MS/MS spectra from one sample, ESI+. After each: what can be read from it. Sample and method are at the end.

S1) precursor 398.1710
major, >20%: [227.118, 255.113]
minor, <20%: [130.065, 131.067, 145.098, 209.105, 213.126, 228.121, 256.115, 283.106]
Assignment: C21H24N3O5+; most likely C21H23N3O5 as [M+H]+. No structure assigned. Class: Carboxylic acids and derivatives. (p = 0.90). tR 223 s.

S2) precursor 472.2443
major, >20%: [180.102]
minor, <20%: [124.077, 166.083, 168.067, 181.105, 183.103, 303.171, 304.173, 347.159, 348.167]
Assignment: Unknown. tR 243 s.

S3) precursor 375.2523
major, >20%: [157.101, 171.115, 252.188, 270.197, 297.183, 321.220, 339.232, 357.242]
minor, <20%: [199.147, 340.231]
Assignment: Ion formula C23H35O4+; adduct and structure open. (p = 0.99). tR 246 s.
Structure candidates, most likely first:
CC(CC(=O)O)C1CCC2C3C(O)CC4CC(=O)CCC4(C)C3CC(O)C12C as [M+H-H2O]+ 11%
CC(CC(=O)O)C1C(O)CC2C3C(O)C(O)C4CC(O)CCC4(C)C3CCC21C as [M+H-2H2O]+ (in silico) 4%
CC(CC(=O)O)C1C(O)CC2C3C(O)CC4CC(O)CCC4(C)C3CC(O)C21C as [M+H-2H2O]+ (in silico) 4%
Calcitroate, C=C1C(=CC=C2CCCC3(C)C2CCC3C(C)CC(=O)O)CC(O)CC1O as [M+H]+ 4%
something else 77%

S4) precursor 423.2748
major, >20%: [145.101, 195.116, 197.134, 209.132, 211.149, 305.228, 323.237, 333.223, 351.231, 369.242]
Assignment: Fragment formulas: 369.242 C24H33O3+, 351.231 C24H31O2+, 323.237 C23H31O+, 145.101 C11H13+. C24H39O6+; most likely C24H38O6 as [M+H]+. No structure assigned. Class: Steroids and steroid derivatives. (p = 0.94). tR 247 s.
Structure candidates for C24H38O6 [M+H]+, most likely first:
CC(CCC(=O)O)C1CCC2C3C(=O)C(O)C4CC(O)CCC4(C)C3CC(O)C12C 9%
CC(CCC(=O)O)C1CCC2C3C(O)CC4CC(O)CCC4(C)C3C(=O)C(O)C12C 8%
something else 83%

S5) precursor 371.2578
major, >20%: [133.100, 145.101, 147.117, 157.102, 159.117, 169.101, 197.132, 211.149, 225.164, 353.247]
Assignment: Main product ions: 353.247 C24H33O2+, 197.132 C15H17+, 159.117 C12H15+, 145.101 C11H13+. Ion formula C24H35O3+; adduct and structure open. (p = 1.00). tR 255 s.

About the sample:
Organism: Mus musculus
Acquired on: impact
Study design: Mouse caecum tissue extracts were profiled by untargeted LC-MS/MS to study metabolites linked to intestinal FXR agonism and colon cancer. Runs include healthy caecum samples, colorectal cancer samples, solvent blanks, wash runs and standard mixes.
Material: caecum tissue
Method: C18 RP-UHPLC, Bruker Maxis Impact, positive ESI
Extract: methanol-water (1:1)
Health: healthy
Project: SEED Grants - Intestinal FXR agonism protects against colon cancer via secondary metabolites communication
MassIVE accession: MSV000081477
